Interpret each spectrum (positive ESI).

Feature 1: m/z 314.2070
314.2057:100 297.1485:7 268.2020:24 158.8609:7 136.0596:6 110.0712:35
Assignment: The ion is C15H28N3O4+. Eluted at 61 s.
Assigned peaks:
  314.2057 C15H28N3O4+ precursor
  268.2020 C14H26N3O2+ (CH2O2 lost)
  136.0596 C4H10NO4+
  110.0712 C5H8N3+

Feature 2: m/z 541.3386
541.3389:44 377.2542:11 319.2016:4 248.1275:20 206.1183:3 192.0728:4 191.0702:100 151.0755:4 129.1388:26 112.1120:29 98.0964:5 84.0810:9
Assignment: C30H45N4O5+; most likely C30H44N4O5 as [M+H]+. No structure assigned. Eluted at 152 s.
Assigned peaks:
  541.3389 C30H45N4O5+ precursor
  377.2542 C20H33N4O3+
  319.2016 C18H27N2O3+
  248.1275 C14H18NO3+
  191.0702 C11H11O3+
  151.0755 C9H11O2+
  129.1388 C7H17N2+
  112.1120 C7H14N+
  98.0964 C6H12N+
  84.0810 C5H10N+

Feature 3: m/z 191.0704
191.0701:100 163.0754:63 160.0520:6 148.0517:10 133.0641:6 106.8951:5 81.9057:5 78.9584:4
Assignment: The ion is C11H11O3+. Class: Cinnamic acids and derivatives. Eluted at 153 s.
Assigned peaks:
  191.0701 C11H11O3+ precursor
  163.0754 C10H11O2+ (CO lost)
  148.0517 C9H8O2+•
  133.0641 C9H9O+ (C2H2O2 lost)

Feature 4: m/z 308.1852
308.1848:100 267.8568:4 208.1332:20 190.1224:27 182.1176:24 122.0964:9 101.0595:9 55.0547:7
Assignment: The ion is C17H26NO4+. Eluted at 155 s.
Assigned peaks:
  308.1848 C17H26NO4+ precursor
  208.1332 C12H18NO2+
  190.1224 C12H16NO+
  182.1176 C10H16NO2+
  122.0964 C8H12N+
  101.0595 C5H9O2+
  55.0547 C4H7+

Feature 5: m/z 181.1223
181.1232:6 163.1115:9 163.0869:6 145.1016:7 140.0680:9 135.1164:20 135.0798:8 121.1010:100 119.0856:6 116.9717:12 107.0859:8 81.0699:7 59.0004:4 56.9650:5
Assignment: The ion is C11H17O2+. Eluted at 160 s.
Assigned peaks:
  181.1232 C11H17O2+ precursor
  163.1115 C11H15O+ (H2O lost)
  145.1016 C11H13+ (2 H2O lost)
  135.1164 C10H15+ (CH2O2 lost)
  135.0798 C9H11O+ (C2H6O lost)
  121.1010 C9H13+ (C2H4O2 lost)
  119.0856 C9H11+ (C2H6O2 lost)
  107.0859 C8H11+ (C3H6O2 lost)
  81.0699 C6H9+

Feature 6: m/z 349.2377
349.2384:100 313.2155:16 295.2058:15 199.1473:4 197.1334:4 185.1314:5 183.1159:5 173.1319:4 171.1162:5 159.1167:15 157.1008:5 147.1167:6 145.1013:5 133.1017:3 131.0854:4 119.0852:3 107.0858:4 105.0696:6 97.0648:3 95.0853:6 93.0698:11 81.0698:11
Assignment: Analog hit: cholic acid | CC(CCC(=O)O)C1CCC2C3C(O)CC4CC(O)CCC4(C)C3CC(O)C12C | [M+H-H2O]+ | delta -42.0470 | -C3H6. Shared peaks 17, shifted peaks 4. That gives C21H33O4+. The scaffold is a hypothesis. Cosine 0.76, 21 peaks. Eluted at 175 s.
Assigned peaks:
  349.2384 C21H33O4+ precursor
  313.2155 C21H29O2+ (2 H2O lost)
  295.2058 C21H27O+ (3 H2O lost)
  199.1473 C15H19+
  185.1314 C14H17+
  183.1159 C14H15+
  173.1319 C13H17+
  171.1162 C13H15+
  159.1167 C12H15+
  157.1008 C12H13+
  147.1167 C11H15+
  145.1013 C11H13+
  133.1017 C10H13+
  131.0854 C10H11+
  119.0852 C9H11+
  107.0858 C8H11+
  105.0696 C8H9+
  95.0853 C7H11+
  93.0698 C7H9+
  81.0698 C6H9+

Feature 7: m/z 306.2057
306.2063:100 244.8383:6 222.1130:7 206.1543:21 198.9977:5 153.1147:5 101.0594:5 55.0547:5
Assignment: The ion is C18H28NO3+. Eluted at 181 s.
Assigned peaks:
  306.2063 C18H28NO3+ precursor
  222.1130 C12H16NO3+ (C6H12 lost)
  206.1543 C13H20NO+
  101.0594 C5H9O2+
  55.0547 C4H7+

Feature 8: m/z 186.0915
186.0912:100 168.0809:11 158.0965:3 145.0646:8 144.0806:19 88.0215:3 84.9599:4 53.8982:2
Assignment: The ion is C12H12NO+. Eluted at 197 s.
Assigned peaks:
  186.0912 C12H12NO+ precursor
  168.0809 C12H10N+ (H2O lost)
  158.0965 C11H12N+ (CO lost)
  145.0646 C10H9O+ (C2H3N lost)
  144.0806 C10H10N+ (C2H2O lost)

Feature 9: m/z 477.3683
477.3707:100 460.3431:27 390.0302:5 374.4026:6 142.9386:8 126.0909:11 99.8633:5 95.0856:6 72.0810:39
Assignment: The ion is C28H49N2O4+. Class: Steroids and steroid derivatives. Eluted at 227 s.
Assigned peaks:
  477.3707 C28H49N2O4+ precursor
  460.3431 C28H46NO4+ (NH3 lost)
  126.0909 C7H12NO+
  95.0856 C7H11+
  72.0810 C4H10N+

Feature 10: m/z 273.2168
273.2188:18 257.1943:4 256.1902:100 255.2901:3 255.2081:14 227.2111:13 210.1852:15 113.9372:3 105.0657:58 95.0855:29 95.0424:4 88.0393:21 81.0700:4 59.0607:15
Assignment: C14H29N2O3+; most likely C14H28N2O3 as [M+H]+. No structure assigned. Class: Carboxylic acids and derivatives. Eluted at 261 s.
Assigned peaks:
  273.2188 C14H29N2O3+ precursor
  256.1902 C14H26NO3+ (NH3 lost)
  227.2111 C13H27N2O+ (CH2O2 lost)
  210.1852 C13H24NO+ (CH5NO2 lost)
  105.0657 C3H9N2O2+
  95.0855 C7H11+
  88.0393 C3H6NO2+
  81.0700 C6H9+
  59.0607 C2H7N2+

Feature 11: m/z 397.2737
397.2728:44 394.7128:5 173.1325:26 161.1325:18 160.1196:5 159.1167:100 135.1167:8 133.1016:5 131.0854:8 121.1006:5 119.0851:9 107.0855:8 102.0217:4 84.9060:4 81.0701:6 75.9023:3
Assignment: Ion formula probably C26H37O3+. Eluted at 288 s.
Assigned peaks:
  397.2728 C26H37O3+ precursor
  173.1325 C13H17+
  161.1325 C12H17+
  159.1167 C12H15+
  135.1167 C10H15+
  133.1016 C10H13+
  131.0854 C10H11+
  121.1006 C9H13+
  119.0851 C9H11+
  107.0855 C8H11+
  81.0701 C6H9+

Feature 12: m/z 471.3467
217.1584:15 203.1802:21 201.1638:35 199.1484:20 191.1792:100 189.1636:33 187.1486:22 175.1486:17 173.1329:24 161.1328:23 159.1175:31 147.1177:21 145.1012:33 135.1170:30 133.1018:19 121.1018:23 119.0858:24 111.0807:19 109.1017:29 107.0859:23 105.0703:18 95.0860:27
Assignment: C30H47O4+; most likely C30H46O4 as [M+H]+. No structure assigned. Class: Prenol lipids. Eluted at 293 s.
Assigned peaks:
  217.1584 C15H21O+
  203.1802 C15H23+
  201.1638 C15H21+
  199.1484 C15H19+
  191.1792 C14H23+
  189.1636 C14H21+
  187.1486 C14H19+
  175.1486 C13H19+
  173.1329 C13H17+
  161.1328 C12H17+
  159.1175 C12H15+
  145.1012 C11H13+
  135.1170 C10H15+
  133.1018 C10H13+
  121.1018 C9H13+
  119.0858 C9H11+
  111.0807 C7H11O+
  109.1017 C8H13+
  107.0859 C8H11+
  105.0703 C8H9+
  95.0860 C7H11+

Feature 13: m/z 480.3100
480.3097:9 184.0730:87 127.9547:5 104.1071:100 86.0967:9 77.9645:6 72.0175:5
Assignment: [M+H]+ of LPC 15:1, C23H46NO7P (rule-based lipid annotation). Eluted at 342 s.
Assigned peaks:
  480.3097 C23H47NO7P+ precursor
  184.0730 C5H15NO4P+
  104.1071 C5H14NO+
  86.0967 C5H12N+

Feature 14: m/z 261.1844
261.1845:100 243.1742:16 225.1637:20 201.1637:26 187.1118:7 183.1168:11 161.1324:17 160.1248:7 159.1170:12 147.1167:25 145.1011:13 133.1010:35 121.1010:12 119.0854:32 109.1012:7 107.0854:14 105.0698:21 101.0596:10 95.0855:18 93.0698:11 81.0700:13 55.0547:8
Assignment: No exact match. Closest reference: Walleminone, C=C1CC(O)C(O)C(C)C(=O)CC2C1CC2(C)C ([M+H-H2O]+ 235.1693), shifted by +26.0157 (+C2H2). (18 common, 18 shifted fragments) That gives C17H25O2+. Probably C2H2 more (two carbons and a double bond); the site is not known. The link is tentative. Eluted at 344 s.
Assigned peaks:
  261.1845 C17H25O2+ precursor
  243.1742 C17H23O+ (H2O lost)
  225.1637 C17H21+ (2 H2O lost)
  201.1637 C15H21+ (C2H4O2 lost)
  187.1118 C13H15O+ (C4H10O lost)
  183.1168 C14H15+ (C3H10O2 lost)
  161.1324 C12H17+
  159.1170 C12H15+
  147.1167 C11H15+
  145.1011 C11H13+
  133.1010 C10H13+
  121.1010 C9H13+
  119.0854 C9H11+
  109.1012 C8H13+
  107.0854 C8H11+
  105.0698 C8H9+
  95.0855 C7H11+
  93.0698 C7H9+
  81.0700 C6H9+

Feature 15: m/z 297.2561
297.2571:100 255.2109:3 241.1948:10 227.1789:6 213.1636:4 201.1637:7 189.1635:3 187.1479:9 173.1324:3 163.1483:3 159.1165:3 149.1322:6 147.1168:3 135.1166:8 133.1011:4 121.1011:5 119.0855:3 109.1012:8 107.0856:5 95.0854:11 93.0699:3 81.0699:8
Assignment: The ion is C22H33+. Eluted at 345 s.
Assigned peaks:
  297.2571 C22H33+ precursor
  255.2109 C19H27+ (C3H6 lost)
  241.1948 C18H25+ (C4H8 lost)
  227.1789 C17H23+ (C5H10 lost)
  213.1636 C16H21+ (C6H12 lost)
  201.1637 C15H21+ (C7H12 lost)
  189.1635 C14H21+
  187.1479 C14H19+
  173.1324 C13H17+
  163.1483 C12H19+
  159.1165 C12H15+
  149.1322 C11H17+
  147.1168 C11H15+
  135.1166 C10H15+
  133.1011 C10H13+
  121.1011 C9H13+
  119.0855 C9H11+
  109.1012 C8H13+
  107.0856 C8H11+
  95.0854 C7H11+
  93.0699 C7H9+
  81.0699 C6H9+

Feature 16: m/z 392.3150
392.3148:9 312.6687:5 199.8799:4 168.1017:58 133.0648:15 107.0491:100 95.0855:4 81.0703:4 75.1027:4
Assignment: C24H42NO3+; most likely C24H41NO3 as [M+H]+. No structure assigned. Eluted at 417 s.
Assigned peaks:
  392.3148 C24H42NO3+ precursor
  168.1017 C9H14NO2+
  133.0648 C9H9O+
  107.0491 C7H7O+
  95.0855 C7H11+
Chance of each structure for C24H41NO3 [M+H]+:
  CCCCCCCCCCCCCCC(=O)NC(CO)Cc1ccc(O)cc1 (in silico): 0.16
  other: 0.84

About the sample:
Sample origin: Rattus
Mass spectrometer: Q Exactive
Preparation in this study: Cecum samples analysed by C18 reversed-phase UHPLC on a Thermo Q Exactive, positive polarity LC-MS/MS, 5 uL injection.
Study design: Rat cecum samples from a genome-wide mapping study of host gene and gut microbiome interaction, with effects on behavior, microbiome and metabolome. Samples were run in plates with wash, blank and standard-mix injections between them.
Material: cecum
Method: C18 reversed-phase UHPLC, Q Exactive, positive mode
Study: SEED - Rat Cecum
Tags: SEED, CMI, rat, cecum
